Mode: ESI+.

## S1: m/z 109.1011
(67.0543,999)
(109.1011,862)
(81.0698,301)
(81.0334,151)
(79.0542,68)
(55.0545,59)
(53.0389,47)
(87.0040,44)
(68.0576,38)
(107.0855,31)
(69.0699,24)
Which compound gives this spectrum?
The ion is C8H13+. Observed at 3 s.
Peak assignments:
  53.0389: C4H5+ loss of C4H8
  55.0545: C4H7+ loss of C4H6
  67.0543: C5H7+ loss of C3H6
  79.0542: C6H7+ loss of C2H6
  81.0698: C6H9+ loss of C2H4
  109.1011: C8H13+ precursor

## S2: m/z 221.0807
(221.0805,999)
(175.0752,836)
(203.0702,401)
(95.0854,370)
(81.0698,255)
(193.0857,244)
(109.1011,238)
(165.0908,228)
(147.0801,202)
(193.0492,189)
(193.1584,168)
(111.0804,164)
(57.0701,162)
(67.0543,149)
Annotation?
The ion is C12H13O4+. Possibly formed in the source. Observed at 7 s.
Peak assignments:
  57.0701: C4H9+ loss of C8H4O4
  67.0543: C5H7+ loss of C7H6O4
  81.0698: C6H9+ loss of C6H4O4
  147.0801: C10H11O+ loss of C2H2O3
  165.0908: C10H13O2+ loss of C2O2
  175.0752: C11H11O2+ loss of CH2O2
  193.0492: C10H9O4+ loss of C2H4
  193.0857: C11H13O3+ loss of CO
  203.0702: C12H11O3+ loss of H2O
  221.0805: C12H13O4+ precursor

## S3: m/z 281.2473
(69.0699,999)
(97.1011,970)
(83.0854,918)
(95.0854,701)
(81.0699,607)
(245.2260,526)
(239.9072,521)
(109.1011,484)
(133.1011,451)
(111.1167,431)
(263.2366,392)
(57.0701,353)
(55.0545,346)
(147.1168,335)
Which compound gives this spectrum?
The ion is C18H33O2+. Likely class: Fatty Acyls. Observed at 14 s.
Peak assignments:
  55.0545: C4H7+
  57.0701: C4H9+
  69.0699: C5H9+
  81.0699: C6H9+
  83.0854: C6H11+ loss of C12H22O2
  95.0854: C7H11+ loss of C11H22O2
  97.1011: C7H13+ loss of C11H20O2
  109.1011: C8H13+ loss of C10H20O2
  111.1167: C8H15+ loss of C10H18O2
  133.1011: C10H13+ loss of C8H20O2
  147.1168: C11H15+ loss of C7H18O2
  245.2260: C18H29+ loss of 2 H2O
  263.2366: C18H31O+ loss of H2O

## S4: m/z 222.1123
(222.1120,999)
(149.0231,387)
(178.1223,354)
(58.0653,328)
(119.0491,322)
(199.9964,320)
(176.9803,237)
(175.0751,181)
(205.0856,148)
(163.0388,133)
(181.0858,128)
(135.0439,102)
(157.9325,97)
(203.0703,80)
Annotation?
The ion is C12H16NO3+. Observed at 15 s.
Peak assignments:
  119.0491: C8H7O+ loss of C4H9NO2
  135.0439: C8H7O2+ loss of C4H9NO
  149.0231: C8H5O3+ loss of C4H11N
  163.0388: C9H7O3+ loss of C3H9N
  175.0751: C11H11O2+ loss of CH5NO
  178.1223: C11H16NO+ loss of CO2
  181.0858: C10H13O3+ loss of C2H3N
  205.0856: C12H13O3+ loss of NH3
  222.1120: C12H16NO3+ precursor

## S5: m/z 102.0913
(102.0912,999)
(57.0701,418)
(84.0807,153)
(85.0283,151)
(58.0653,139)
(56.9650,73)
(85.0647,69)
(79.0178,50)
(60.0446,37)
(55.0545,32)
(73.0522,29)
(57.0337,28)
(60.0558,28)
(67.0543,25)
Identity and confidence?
The ion is C5H12NO+. Observed at 16 s.
Peak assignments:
  55.0545: C4H7+ loss of CH5NO
  57.0337: C3H5O+ loss of C2H7N
  57.0701: C4H9+ loss of CH3NO
  58.0653: C3H8N+ loss of C2H4O
  60.0446: C2H6NO+ loss of C3H6
  67.0543: C5H7+ loss of H2O + NH3
  84.0807: C5H10N+ loss of H2O
  85.0647: C5H9O+ loss of NH3
  102.0912: C5H12NO+ precursor

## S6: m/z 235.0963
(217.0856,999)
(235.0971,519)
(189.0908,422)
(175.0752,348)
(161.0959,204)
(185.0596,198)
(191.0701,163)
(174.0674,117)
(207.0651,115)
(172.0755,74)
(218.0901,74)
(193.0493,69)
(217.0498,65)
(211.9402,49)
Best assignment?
Ion C13H15O4+, likely [M+H]+ of C13H14O4; structure open. Observed at 17 s.
Peak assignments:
  161.0959: C11H13O+ loss of C2H2O3
  174.0674: C11H10O2+•
  175.0752: C11H11O2+ loss of C2H4O2
  185.0596: C12H9O2+ loss of CH6O2
  189.0908: C12H13O2+ loss of CH2O2
  191.0701: C11H11O3+ loss of C2H4O
  193.0493: C10H9O4+ loss of C3H6
  207.0651: C11H11O4+ loss of C2H4
  217.0856: C13H13O3+ loss of H2O
  235.0971: C13H15O4+ precursor

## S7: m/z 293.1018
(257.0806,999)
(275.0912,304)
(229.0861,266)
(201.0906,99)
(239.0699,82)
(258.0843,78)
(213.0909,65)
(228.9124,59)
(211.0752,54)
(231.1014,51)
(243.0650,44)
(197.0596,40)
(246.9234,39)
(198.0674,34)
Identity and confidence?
Putatively Altenuene (C15H16O6, [M+H]+): COc1cc(O)c2c(c1)C1=CC(O)C(O)CC1(C)OC2=O. Class: Organoheterocyclic compounds > Benzopyrans. Observed at 18 s.
Peak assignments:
  197.0596: C13H9O2+ loss of C2H8O4
  201.0906: C13H13O2+ loss of C2H4O4
  211.0752: C14H11O2+ loss of CH6O4
  213.0909: C14H13O2+ loss of CH4O4
  229.0861: C14H13O3+ loss of CH2O2 + H2O
  231.1014: C14H15O3+ loss of CH2O3
  239.0699: C15H11O3+ loss of 3 H2O
  257.0806: C15H13O4+ loss of 2 H2O
  275.0912: C15H15O5+ loss of H2O

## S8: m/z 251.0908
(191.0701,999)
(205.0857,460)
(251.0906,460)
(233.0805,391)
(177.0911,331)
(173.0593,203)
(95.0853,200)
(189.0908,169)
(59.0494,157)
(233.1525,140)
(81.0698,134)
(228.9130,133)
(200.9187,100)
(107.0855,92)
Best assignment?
The ion is C13H15O5+. Observed at 23 s.
Ranked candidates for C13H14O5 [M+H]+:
  Citrinin, CC1=C2C(=COC(C)C2C)C(O)=C(C(=O)O)C1=O: 0.10
  none of these: 0.90
Peak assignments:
  59.0494: C3H7O+ loss of C10H8O4
  81.0698: C6H9+ loss of C7H6O5
  95.0853: C7H11+ loss of C6H4O5
  107.0855: C8H11+ loss of C5H4O5
  173.0593: C11H9O2+ loss of C2H6O3
  177.0911: C11H13O2+ loss of C2H2O3
  189.0908: C12H13O2+ loss of CH2O3
  191.0701: C11H11O3+ loss of C2H4O2
  205.0857: C12H13O3+ loss of CH2O2
  233.0805: C13H13O4+ loss of H2O
  251.0906: C13H15O5+ precursor

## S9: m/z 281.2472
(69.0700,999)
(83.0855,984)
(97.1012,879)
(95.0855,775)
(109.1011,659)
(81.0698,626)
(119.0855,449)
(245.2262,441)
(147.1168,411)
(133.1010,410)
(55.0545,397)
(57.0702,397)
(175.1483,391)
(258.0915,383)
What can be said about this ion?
The ion is C18H33O2+. Observed at 24 s.
Peak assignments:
  55.0545: C4H7+
  57.0702: C4H9+
  69.0700: C5H9+
  81.0698: C6H9+
  83.0855: C6H11+ loss of C12H22O2
  95.0855: C7H11+ loss of C11H22O2
  97.1012: C7H13+ loss of C11H20O2
  109.1011: C8H13+ loss of C10H20O2
  119.0855: C9H11+ loss of C9H22O2
  133.1010: C10H13+ loss of C8H20O2
  147.1168: C11H15+ loss of C7H18O2
  245.2262: C18H29+ loss of 2 H2O

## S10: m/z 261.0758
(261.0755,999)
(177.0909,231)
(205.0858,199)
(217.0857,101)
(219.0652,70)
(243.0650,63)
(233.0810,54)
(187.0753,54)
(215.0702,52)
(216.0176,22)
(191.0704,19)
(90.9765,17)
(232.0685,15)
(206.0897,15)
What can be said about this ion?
The ion is C14H13O5+. Observed at 25 s.
Peak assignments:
  177.0909: C11H13O2+ loss of C3O3
  187.0753: C12H11O2+ loss of C2H2O3
  191.0704: C11H11O3+ loss of C3H2O2
  205.0858: C12H13O3+ loss of C2O2
  215.0702: C13H11O3+ loss of CH2O2
  217.0857: C13H13O3+ loss of CO2
  219.0652: C12H11O4+ loss of C2H2O
  233.0810: C13H13O4+ loss of CO
  243.0650: C14H11O4+ loss of H2O
  261.0755: C14H13O5+ precursor

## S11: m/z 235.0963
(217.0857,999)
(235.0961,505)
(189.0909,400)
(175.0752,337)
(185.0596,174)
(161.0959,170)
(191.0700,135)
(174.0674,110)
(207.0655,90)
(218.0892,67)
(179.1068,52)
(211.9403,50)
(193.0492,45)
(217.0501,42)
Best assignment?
Ion C13H15O4+, likely [M+H]+ of C13H14O4; structure open. Observed at 27 s.
Peak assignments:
  161.0959: C11H13O+ loss of C2H2O3
  174.0674: C11H10O2+•
  175.0752: C11H11O2+ loss of C2H4O2
  179.1068: C11H15O2+ loss of C2O2
  185.0596: C12H9O2+ loss of CH6O2
  189.0909: C12H13O2+ loss of CH2O2
  191.0700: C11H11O3+ loss of C2H4O
  193.0492: C10H9O4+ loss of C3H6
  207.0655: C11H11O4+ loss of C2H4
  217.0857: C13H13O3+ loss of H2O
  235.0961: C13H15O4+ precursor

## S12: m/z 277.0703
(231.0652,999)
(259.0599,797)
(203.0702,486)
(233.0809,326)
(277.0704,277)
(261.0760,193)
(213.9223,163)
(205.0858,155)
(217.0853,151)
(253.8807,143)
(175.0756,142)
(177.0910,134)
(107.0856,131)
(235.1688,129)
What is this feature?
Ion C14H13O6+, likely [M+H]+ of C14H12O6; structure open. Observed at 27 s.
Peak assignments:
  175.0756: C11H11O2+ loss of C3H2O4
  177.0910: C11H13O2+ loss of C3O4
  203.0702: C12H11O3+ loss of C2H2O3
  205.0858: C12H13O3+ loss of C2O3
  231.0652: C13H11O4+ loss of CH2O2
  233.0809: C13H13O4+ loss of CO2
  259.0599: C14H11O5+ loss of H2O
  277.0704: C14H13O6+ precursor

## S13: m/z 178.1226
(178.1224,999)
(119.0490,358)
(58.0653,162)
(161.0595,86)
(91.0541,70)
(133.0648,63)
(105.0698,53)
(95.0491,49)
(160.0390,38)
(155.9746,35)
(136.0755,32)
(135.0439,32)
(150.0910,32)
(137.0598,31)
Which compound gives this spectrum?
The ion is C11H16NO+. Observed at 29 s.
Ranked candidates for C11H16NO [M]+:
  (2-formylphenyl)methyl-trimethylazanium, C[N+](C)(C)Cc1ccccc1C=O: 0.13
  trimethyl(phenacyl)azanium, C[N+](C)(C)CC(=O)c1ccccc1: 0.04
  (3-formylphenyl)methyl-trimethylazanium, C[N+](C)(C)Cc1cccc(C=O)c1: 0.03
  none of these: 0.80
Peak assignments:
  58.0653: C3H8N+ loss of C8H8O
  91.0541: C7H7+ loss of C4H9NO
  95.0491: C6H7O+ loss of C5H9N
  105.0698: C8H9+ loss of C3H7NO
  119.0490: C8H7O+ loss of C3H9N
  133.0648: C9H9O+ loss of C2H7N
  136.0755: C8H10NO+ loss of C3H6
  150.0910: C9H12NO+ loss of C2H4
  178.1224: C11H16NO+ precursor

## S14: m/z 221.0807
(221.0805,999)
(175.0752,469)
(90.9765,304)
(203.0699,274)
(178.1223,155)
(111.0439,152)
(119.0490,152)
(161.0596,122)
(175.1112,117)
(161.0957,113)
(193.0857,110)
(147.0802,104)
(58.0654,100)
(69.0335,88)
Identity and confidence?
The ion is C12H13O4+. Observed at 34 s.
Peak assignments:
  69.0335: C4H5O+ loss of C8H8O3
  111.0439: C6H7O2+ loss of C6H6O2
  119.0490: C8H7O+ loss of C4H6O3
  147.0802: C10H11O+ loss of C2H2O3
  161.0596: C10H9O2+ loss of C2H4O2
  175.0752: C11H11O2+ loss of CH2O2
  193.0857: C11H13O3+ loss of CO
  203.0699: C12H11O3+ loss of H2O
  221.0805: C12H13O4+ precursor

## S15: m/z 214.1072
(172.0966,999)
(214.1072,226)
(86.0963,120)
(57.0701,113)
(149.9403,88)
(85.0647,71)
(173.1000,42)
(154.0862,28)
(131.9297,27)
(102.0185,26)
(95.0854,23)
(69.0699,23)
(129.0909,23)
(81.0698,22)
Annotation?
The ion is C10H16NO4+. Observed at 35 s.
Peak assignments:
  57.0701: C4H9+ loss of C6H7NO4
  85.0647: C5H9O+ loss of C5H7NO3
  86.0963: C5H12N+ loss of C5H4O4
  172.0966: C8H14NO3+ loss of C2H2O
  214.1072: C10H16NO4+ precursor

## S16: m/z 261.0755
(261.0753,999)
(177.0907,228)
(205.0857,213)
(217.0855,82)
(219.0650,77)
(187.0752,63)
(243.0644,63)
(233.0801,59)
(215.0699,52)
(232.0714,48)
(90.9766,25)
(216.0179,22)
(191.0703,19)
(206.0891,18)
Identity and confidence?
Ion C14H13O5+, likely [M+H]+ of C14H12O5; structure open. Observed at 36 s.
Ranked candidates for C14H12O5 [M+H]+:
  COc1cc(O)c2c(=O)oc3c(c2c1)C(=O)CC3C: 0.06
  1-deoxyrubralactone, COc1cc(O)c2c(=O)oc3c(c2c1)C(C)CC3=O: 0.06
  6-hydroxy-2,3,8-trimethyl-4-oxochromene-5,7-dicarbaldehyde, Cc1oc2c(C)c(C=O)c(O)c(C=O)c2c(=O)c1C: 0.04
  none of these: 0.84
Peak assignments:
  177.0907: C11H13O2+ loss of C3O3
  187.0752: C12H11O2+ loss of C2H2O3
  191.0703: C11H11O3+ loss of C3H2O2
  205.0857: C12H13O3+ loss of C2O2
  215.0699: C13H11O3+ loss of CH2O2
  217.0855: C13H13O3+ loss of CO2
  219.0650: C12H11O4+ loss of C2H2O
  233.0801: C13H13O4+ loss of CO
  243.0644: C14H11O4+ loss of H2O
  261.0753: C14H13O5+ precursor

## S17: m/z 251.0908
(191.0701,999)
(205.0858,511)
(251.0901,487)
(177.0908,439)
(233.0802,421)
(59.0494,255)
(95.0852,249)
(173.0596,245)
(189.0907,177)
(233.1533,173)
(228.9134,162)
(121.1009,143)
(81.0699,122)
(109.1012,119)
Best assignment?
Best formula C13H14O5 as [M+H]+; not identified further. Observed at 36 s.
Peak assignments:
  59.0494: C3H7O+ loss of C10H8O4
  81.0699: C6H9+ loss of C7H6O5
  95.0852: C7H11+ loss of C6H4O5
  121.1009: C9H13+ loss of C4H2O5
  173.0596: C11H9O2+ loss of C2H6O3
  177.0908: C11H13O2+ loss of C2H2O3
  189.0907: C12H13O2+ loss of CH2O3
  191.0701: C11H11O3+ loss of C2H4O2
  205.0858: C12H13O3+ loss of CH2O2
  233.0802: C13H13O4+ loss of H2O
  251.0901: C13H15O5+ precursor

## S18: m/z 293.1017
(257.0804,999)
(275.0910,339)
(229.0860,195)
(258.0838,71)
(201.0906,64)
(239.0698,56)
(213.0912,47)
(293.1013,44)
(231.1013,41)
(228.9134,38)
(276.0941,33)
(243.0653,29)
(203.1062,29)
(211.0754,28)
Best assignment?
Neutral formula C15H16O6 ([M+H]+); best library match Altenuene, SMILES COc1cc(O)c2c(c1)C1=CC(O)C(O)CC1(C)OC2=O. Belongs to Organoheterocyclic compounds / Benzopyrans. Observed at 39 s.
Peak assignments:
  203.1062: C13H15O2+ loss of C2H2O4
  213.0912: C14H13O2+ loss of CH4O4
  229.0860: C14H13O3+ loss of CH2O2 + H2O
  231.1013: C14H15O3+ loss of CH2O3
  239.0698: C15H11O3+ loss of 3 H2O
  257.0804: C15H13O4+ loss of 2 H2O
  275.0910: C15H15O5+ loss of H2O
  293.1013: C15H17O6+ precursor

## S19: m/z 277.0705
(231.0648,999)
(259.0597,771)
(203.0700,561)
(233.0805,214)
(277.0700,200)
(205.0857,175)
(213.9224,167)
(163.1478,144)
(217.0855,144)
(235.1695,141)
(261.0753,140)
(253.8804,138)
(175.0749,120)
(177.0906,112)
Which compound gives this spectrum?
Ion C14H13O6+, likely [M+H]+ of C14H12O6; structure open. Observed at 40 s.
Peak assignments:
  175.0749: C11H11O2+ loss of C3H2O4
  177.0906: C11H13O2+ loss of C3O4
  203.0700: C12H11O3+ loss of C2H2O3
  205.0857: C12H13O3+ loss of C2O3
  231.0648: C13H11O4+ loss of CH2O2
  233.0805: C13H13O4+ loss of CO2
  259.0597: C14H11O5+ loss of H2O
  277.0700: C14H13O6+ precursor

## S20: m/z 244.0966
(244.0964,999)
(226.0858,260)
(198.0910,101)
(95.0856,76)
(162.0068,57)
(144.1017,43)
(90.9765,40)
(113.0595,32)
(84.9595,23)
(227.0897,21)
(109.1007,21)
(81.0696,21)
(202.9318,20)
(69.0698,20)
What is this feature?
The ion is C14H14NO3+. Observed at 42 s.
Peak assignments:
  69.0698: C5H9+ loss of C9H5NO3
  81.0696: C6H9+ loss of C8H5NO3
  113.0595: C6H9O2+ loss of C8H5NO
  198.0910: C13H12NO+ loss of CH2O2
  226.0858: C14H12NO2+ loss of H2O
  244.0964: C14H14NO3+ precursor

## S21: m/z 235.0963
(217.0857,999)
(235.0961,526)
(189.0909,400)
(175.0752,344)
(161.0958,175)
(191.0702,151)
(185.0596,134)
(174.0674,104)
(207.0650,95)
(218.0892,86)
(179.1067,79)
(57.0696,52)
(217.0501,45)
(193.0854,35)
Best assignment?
Ion C13H15O4+, likely [M+H]+ of C13H14O4; structure open. Observed at 49 s.
Peak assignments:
  57.0696: C4H9+ loss of C9H6O4
  161.0958: C11H13O+ loss of C2H2O3
  174.0674: C11H10O2+•
  175.0752: C11H11O2+ loss of C2H4O2
  179.1067: C11H15O2+ loss of C2O2
  185.0596: C12H9O2+ loss of CH6O2
  189.0909: C12H13O2+ loss of CH2O2
  191.0702: C11H11O3+ loss of C2H4O
  207.0650: C11H11O4+ loss of C2H4
  217.0857: C13H13O3+ loss of H2O
  235.0961: C13H15O4+ precursor

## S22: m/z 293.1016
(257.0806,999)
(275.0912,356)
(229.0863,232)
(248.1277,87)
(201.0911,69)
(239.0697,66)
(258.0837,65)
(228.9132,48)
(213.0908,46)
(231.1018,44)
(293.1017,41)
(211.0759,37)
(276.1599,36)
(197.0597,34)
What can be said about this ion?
Formula C15H16O6, ion [M+H]+. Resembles Altenuene (COc1cc(O)c2c(c1)C1=CC(O)C(O)CC1(C)OC2=O) but not peak for peak; possibly an isomer. Observed at 49 s.
Peak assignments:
  197.0597: C13H9O2+ loss of C2H8O4
  201.0911: C13H13O2+ loss of C2H4O4
  211.0759: C14H11O2+ loss of CH6O4
  213.0908: C14H13O2+ loss of CH4O4
  229.0863: C14H13O3+ loss of CH2O2 + H2O
  231.1018: C14H15O3+ loss of CH2O3
  239.0697: C15H11O3+ loss of 3 H2O
  257.0806: C15H13O4+ loss of 2 H2O
  275.0912: C15H15O5+ loss of H2O
  293.1017: C15H17O6+ precursor

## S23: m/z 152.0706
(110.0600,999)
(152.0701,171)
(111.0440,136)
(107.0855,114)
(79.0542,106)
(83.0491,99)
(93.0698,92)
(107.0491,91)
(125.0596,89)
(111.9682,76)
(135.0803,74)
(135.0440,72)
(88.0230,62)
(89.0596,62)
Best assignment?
The ion is C8H10NO2+. Observed at 51 s.
Peak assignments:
  79.0542: C6H7+ loss of C2H3NO2
  83.0491: C5H7O+ loss of C3H3NO
  93.0698: C7H9+ loss of CHNO2
  107.0491: C7H7O+ loss of CH3NO
  110.0600: C6H8NO+ loss of C2H2O
  111.0440: C6H7O2+ loss of C2H3N
  125.0596: C7H9O2+ loss of HCN
  135.0440: C8H7O2+ loss of NH3
  152.0701: C8H10NO2+ precursor

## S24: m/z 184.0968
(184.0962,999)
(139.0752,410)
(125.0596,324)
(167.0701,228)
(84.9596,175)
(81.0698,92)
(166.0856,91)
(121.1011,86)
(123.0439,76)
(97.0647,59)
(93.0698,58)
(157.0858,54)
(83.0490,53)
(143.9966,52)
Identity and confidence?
Ion C9H14NO3+, likely [M+H]+ of C9H13NO3; structure open. Observed at 53 s.
Ranked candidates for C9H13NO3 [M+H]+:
  3-Aipta, CC(=O)C1=C(O)C(C(C)C)NC1=O: 0.20
  none of these: 0.80
Peak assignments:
  81.0698: C6H9+ loss of C3H5NO3
  83.0490: C5H7O+ loss of C4H7NO2
  93.0698: C7H9+ loss of C2H5NO3
  97.0647: C6H9O+ loss of C3H5NO2
  123.0439: C7H7O2+ loss of C2H7NO
  125.0596: C7H9O2+ loss of C2H5NO
  139.0752: C8H11O2+ loss of CH3NO
  157.0858: C8H13O3+ loss of HCN
  166.0856: C9H12NO2+ loss of H2O
  167.0701: C9H11O3+ loss of NH3
  184.0962: C9H14NO3+ precursor

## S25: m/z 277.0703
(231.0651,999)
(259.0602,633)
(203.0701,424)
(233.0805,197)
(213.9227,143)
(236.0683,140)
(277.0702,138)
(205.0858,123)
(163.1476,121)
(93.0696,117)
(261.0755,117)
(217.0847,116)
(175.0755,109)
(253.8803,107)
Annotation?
Ion C14H13O6+, likely [M+H]+ of C14H12O6; structure open. Observed at 53 s.
Peak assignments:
  93.0696: C7H9+ loss of C7H4O6
  175.0755: C11H11O2+ loss of C3H2O4
  203.0701: C12H11O3+ loss of C2H2O3
  205.0858: C12H13O3+ loss of C2O3
  231.0651: C13H11O4+ loss of CH2O2
  233.0805: C13H13O4+ loss of CO2
  236.0683: C12H12O5+•
  259.0602: C14H11O5+ loss of H2O
  277.0702: C14H13O6+ precursor

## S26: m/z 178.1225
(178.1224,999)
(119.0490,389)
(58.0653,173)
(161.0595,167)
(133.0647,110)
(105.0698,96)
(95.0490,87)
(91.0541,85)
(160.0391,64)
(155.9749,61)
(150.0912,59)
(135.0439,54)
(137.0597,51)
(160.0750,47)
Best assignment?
The ion is C11H16NO+. Observed at 55 s.
Ranked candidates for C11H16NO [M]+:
  (2-formylphenyl)methyl-trimethylazanium, C[N+](C)(C)Cc1ccccc1C=O: 0.25
  trimethyl(phenacyl)azanium, C[N+](C)(C)CC(=O)c1ccccc1: 0.04
  (3-formylphenyl)methyl-trimethylazanium, C[N+](C)(C)Cc1cccc(C=O)c1: 0.03
  none of these: 0.68
Peak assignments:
  58.0653: C3H8N+ loss of C8H8O
  91.0541: C7H7+ loss of C4H9NO
  95.0490: C6H7O+ loss of C5H9N
  105.0698: C8H9+ loss of C3H7NO
  119.0490: C8H7O+ loss of C3H9N
  133.0647: C9H9O+ loss of C2H7N
  150.0912: C9H12NO+ loss of C2H4
  178.1224: C11H16NO+ precursor

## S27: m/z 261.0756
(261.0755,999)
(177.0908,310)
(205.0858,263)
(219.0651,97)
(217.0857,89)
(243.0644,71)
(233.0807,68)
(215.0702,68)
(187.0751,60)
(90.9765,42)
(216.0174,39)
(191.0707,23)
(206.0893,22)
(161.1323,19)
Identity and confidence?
Ion C14H13O5+, likely [M+H]+ of C14H12O5; structure open. Observed at 58 s.
Ranked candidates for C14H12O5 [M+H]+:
  COc1cc(O)c2c(=O)oc3c(c2c1)C(=O)CC3C: 0.06
  1-deoxyrubralactone, COc1cc(O)c2c(=O)oc3c(c2c1)C(C)CC3=O: 0.06
  6-hydroxy-2,3,8-trimethyl-4-oxochromene-5,7-dicarbaldehyde, Cc1oc2c(C)c(C=O)c(O)c(C=O)c2c(=O)c1C: 0.04
  none of these: 0.84
Peak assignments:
  177.0908: C11H13O2+ loss of C3O3
  187.0751: C12H11O2+ loss of C2H2O3
  191.0707: C11H11O3+ loss of C3H2O2
  205.0858: C12H13O3+ loss of C2O2
  215.0702: C13H11O3+ loss of CH2O2
  217.0857: C13H13O3+ loss of CO2
  219.0651: C12H11O4+ loss of C2H2O
  233.0807: C13H13O4+ loss of CO
  243.0644: C14H11O4+ loss of H2O
  261.0755: C14H13O5+ precursor

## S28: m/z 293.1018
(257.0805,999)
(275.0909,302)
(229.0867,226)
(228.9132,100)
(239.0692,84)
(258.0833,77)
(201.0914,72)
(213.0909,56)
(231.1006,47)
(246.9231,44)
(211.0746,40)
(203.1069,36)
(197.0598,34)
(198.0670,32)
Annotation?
[M+H]+ of Altenuene (C15H16O6); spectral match. COc1cc(O)c2c(c1)C1=CC(O)C(O)CC1(C)OC2=O. Observed at 60 s.
Peak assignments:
  197.0598: C13H9O2+ loss of C2H8O4
  201.0914: C13H13O2+ loss of C2H4O4
  203.1069: C13H15O2+ loss of C2H2O4
  211.0746: C14H11O2+ loss of CH6O4
  213.0909: C14H13O2+ loss of CH4O4
  231.1006: C14H15O3+ loss of CH2O3
  239.0692: C15H11O3+ loss of 3 H2O
  257.0805: C15H13O4+ loss of 2 H2O
  275.0909: C15H15O5+ loss of H2O

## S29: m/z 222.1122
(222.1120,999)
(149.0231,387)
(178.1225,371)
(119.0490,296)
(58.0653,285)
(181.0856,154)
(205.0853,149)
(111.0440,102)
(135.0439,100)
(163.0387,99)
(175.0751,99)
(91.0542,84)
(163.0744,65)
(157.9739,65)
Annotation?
The ion is C12H16NO3+. Observed at 60 s.
Peak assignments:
  91.0542: C7H7+ loss of C5H9NO3
  111.0440: C6H7O2+ loss of C6H9NO
  119.0490: C8H7O+ loss of C4H9NO2
  135.0439: C8H7O2+ loss of C4H9NO
  149.0231: C8H5O3+ loss of C4H11N
  163.0387: C9H7O3+ loss of C3H9N
  163.0744: C10H11O2+ loss of C2H5NO
  175.0751: C11H11O2+ loss of CH5NO
  178.1225: C11H16NO+ loss of CO2
  181.0856: C10H13O3+ loss of C2H3N
  205.0853: C12H13O3+ loss of NH3
  222.1120: C12H16NO3+ precursor

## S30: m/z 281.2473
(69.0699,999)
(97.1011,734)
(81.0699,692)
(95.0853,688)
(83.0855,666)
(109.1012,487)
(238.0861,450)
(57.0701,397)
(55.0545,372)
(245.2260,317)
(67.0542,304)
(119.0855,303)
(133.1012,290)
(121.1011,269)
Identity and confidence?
The ion is C18H33O2+. Likely class: Fatty Acyls. Observed at 62 s.
Peak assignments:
  55.0545: C4H7+
  57.0701: C4H9+
  67.0542: C5H7+
  69.0699: C5H9+
  81.0699: C6H9+
  83.0855: C6H11+ loss of C12H22O2
  95.0853: C7H11+ loss of C11H22O2
  97.1011: C7H13+ loss of C11H20O2
  109.1012: C8H13+ loss of C10H20O2
  119.0855: C9H11+ loss of C9H22O2
  121.1011: C9H13+ loss of C9H20O2
  133.1012: C10H13+ loss of C8H20O2
  245.2260: C18H29+ loss of 2 H2O

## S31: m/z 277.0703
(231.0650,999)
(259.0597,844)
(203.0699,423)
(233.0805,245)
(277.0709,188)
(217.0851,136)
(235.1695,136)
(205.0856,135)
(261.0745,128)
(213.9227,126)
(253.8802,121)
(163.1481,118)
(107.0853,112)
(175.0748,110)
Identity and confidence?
Ion C14H13O6+, likely [M+H]+ of C14H12O6; structure open. Observed at 67 s.
Peak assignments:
  175.0748: C11H11O2+ loss of C3H2O4
  203.0699: C12H11O3+ loss of C2H2O3
  205.0856: C12H13O3+ loss of C2O3
  231.0650: C13H11O4+ loss of CH2O2
  233.0805: C13H13O4+ loss of CO2
  259.0597: C14H11O5+ loss of H2O
  277.0709: C14H13O6+ precursor

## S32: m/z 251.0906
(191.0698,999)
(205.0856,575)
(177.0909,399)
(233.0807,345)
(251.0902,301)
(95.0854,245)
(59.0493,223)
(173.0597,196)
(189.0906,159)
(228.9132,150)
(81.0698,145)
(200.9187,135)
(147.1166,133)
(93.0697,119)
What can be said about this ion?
The ion is C13H15O5+. Observed at 67 s.
Ranked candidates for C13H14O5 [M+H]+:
  Citrinin, CC1=C2C(=COC(C)C2C)C(O)=C(C(=O)O)C1=O: 0.10
  none of these: 0.90
Peak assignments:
  59.0493: C3H7O+ loss of C10H8O4
  81.0698: C6H9+ loss of C7H6O5
  93.0697: C7H9+ loss of C6H6O5
  95.0854: C7H11+ loss of C6H4O5
  173.0597: C11H9O2+ loss of C2H6O3
  177.0909: C11H13O2+ loss of C2H2O3
  189.0906: C12H13O2+ loss of CH2O3
  191.0698: C11H11O3+ loss of C2H4O2
  205.0856: C12H13O3+ loss of CH2O2
  233.0807: C13H13O4+ loss of H2O
  251.0902: C13H15O5+ precursor

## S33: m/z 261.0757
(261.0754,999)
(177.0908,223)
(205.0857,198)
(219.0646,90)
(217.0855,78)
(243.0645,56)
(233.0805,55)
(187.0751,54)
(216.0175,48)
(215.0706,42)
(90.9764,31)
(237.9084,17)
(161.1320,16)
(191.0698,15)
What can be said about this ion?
Ion C14H13O5+, likely [M+H]+ of C14H12O5; structure open. Observed at 68 s.
Ranked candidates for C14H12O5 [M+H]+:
  COc1cc(O)c2c(=O)oc3c(c2c1)C(=O)CC3C: 0.06
  1-deoxyrubralactone, COc1cc(O)c2c(=O)oc3c(c2c1)C(C)CC3=O: 0.06
  6-hydroxy-2,3,8-trimethyl-4-oxochromene-5,7-dicarbaldehyde, Cc1oc2c(C)c(C=O)c(O)c(C=O)c2c(=O)c1C: 0.04
  none of these: 0.84
Peak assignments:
  177.0908: C11H13O2+ loss of C3O3
  187.0751: C12H11O2+ loss of C2H2O3
  191.0698: C11H11O3+ loss of C3H2O2
  205.0857: C12H13O3+ loss of C2O2
  215.0706: C13H11O3+ loss of CH2O2
  217.0855: C13H13O3+ loss of CO2
  219.0646: C12H11O4+ loss of C2H2O
  233.0805: C13H13O4+ loss of CO
  243.0645: C14H11O4+ loss of H2O
  261.0754: C14H13O5+ precursor

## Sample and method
MS platform: Q Exactive
Preparation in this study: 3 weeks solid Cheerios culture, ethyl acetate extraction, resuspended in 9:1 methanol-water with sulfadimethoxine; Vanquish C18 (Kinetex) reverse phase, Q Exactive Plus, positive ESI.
Sample: method: C18 reverse phase, positive ESI, Q Exactive; run type: standard; extract: ethyl acetate
Title: Chemical and Genetic Fungal Diversity
